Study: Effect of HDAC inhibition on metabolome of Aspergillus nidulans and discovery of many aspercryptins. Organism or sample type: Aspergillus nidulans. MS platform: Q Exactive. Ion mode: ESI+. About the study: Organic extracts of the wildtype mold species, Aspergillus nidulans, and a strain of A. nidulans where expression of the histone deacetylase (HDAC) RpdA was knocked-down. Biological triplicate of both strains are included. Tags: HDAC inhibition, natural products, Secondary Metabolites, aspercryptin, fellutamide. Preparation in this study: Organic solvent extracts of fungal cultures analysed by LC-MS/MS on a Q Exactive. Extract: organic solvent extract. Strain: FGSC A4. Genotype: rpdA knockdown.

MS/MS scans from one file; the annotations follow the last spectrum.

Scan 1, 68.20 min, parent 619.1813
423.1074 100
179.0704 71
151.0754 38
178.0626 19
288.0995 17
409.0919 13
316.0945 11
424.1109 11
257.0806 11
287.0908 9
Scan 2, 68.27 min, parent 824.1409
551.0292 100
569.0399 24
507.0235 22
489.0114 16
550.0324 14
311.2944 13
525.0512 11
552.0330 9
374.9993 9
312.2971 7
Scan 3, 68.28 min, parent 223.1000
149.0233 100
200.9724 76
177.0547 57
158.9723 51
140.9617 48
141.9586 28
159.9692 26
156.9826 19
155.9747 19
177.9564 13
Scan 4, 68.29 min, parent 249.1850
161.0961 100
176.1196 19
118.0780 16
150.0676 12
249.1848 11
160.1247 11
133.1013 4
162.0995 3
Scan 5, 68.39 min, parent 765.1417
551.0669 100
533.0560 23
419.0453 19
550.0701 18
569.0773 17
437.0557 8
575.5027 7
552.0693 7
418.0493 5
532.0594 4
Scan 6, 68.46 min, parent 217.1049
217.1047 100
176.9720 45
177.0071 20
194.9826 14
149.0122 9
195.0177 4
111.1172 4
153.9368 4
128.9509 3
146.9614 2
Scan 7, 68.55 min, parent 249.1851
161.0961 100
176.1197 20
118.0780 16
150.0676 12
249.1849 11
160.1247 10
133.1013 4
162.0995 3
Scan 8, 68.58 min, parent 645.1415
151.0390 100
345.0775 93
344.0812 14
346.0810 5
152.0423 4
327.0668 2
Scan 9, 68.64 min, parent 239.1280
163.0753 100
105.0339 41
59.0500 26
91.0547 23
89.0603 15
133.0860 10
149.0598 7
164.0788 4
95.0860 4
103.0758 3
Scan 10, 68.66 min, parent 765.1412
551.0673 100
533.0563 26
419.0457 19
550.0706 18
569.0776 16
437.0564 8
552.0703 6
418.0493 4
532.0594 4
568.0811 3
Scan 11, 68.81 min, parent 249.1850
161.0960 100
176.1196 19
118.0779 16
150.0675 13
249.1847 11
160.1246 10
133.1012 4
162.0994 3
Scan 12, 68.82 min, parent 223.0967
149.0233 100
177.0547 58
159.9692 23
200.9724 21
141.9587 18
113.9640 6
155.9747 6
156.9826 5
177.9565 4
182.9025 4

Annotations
1 (619.1813): Unassigned.
2 (824.1409): No confident match or formula.
3 (223.1000): Not annotated.
4 (249.1850): The ion is C16H25O2+.
Peaks: 118.0780 = C9H10+•; 150.0676 = C9H10O2+•; 160.1247 = C12H16+•; 161.0961 = C11H13O+ loss of C5H12O; 176.1196 = C12H16O+•; 249.1848 = precursor
5 (765.1417): Unknown.
6 (217.1049): No annotation.
7 (249.1851): The ion is C16H25O2+.
Peaks: 118.0780 = C9H10+•; 150.0676 = C9H10O2+•; 160.1247 = C12H16+•; 161.0961 = C11H13O+ loss of C5H12O; 176.1197 = C12H16O+•; 249.1849 = precursor
8 (645.1415): Not annotated.
9 (239.1280): Likely formula C13H18O4 ([M+H]+, ion C13H19O4+). Likely class: Benzene and substituted derivatives.
Peaks: 59.0500 = C3H7O+ loss of C10H12O3; 89.0603 = C4H9O2+ loss of C9H10O2; 91.0547 = C7H7+ loss of C6H12O4; 105.0339 = C7H5O+ loss of C6H14O3; 133.0860 = C6H13O3+ loss of C7H6O; 149.0598 = C9H9O2+ loss of C4H10O2; 163.0753 = C10H11O2+ loss of C3H8O2
10 (765.1412): No confident match or formula.
11 (249.1850): The ion is C16H25O2+.
Peaks: 118.0779 = C9H10+•; 150.0675 = C9H10O2+•; 160.1246 = C12H16+•; 161.0960 = C11H13O+ loss of C5H12O; 176.1196 = C12H16O+•; 249.1847 = precursor
12 (223.0967): [M+H]+ of C12H14O4: Diethyl phthalate, CCOC(=O)c1ccccc1C(=O)OCC. Likely class: Benzene and substituted derivatives.
Peaks: 149.0233 = C8H5O3+ loss of C4H10O; 177.0547 = C10H9O3+ loss of C2H6O
Ranked candidates for C12H14O4 [M+H]+: Diethyl phthalate, CCOC(=O)c1ccccc1C(=O)OCC, p=0.93; none of these, p=0.07
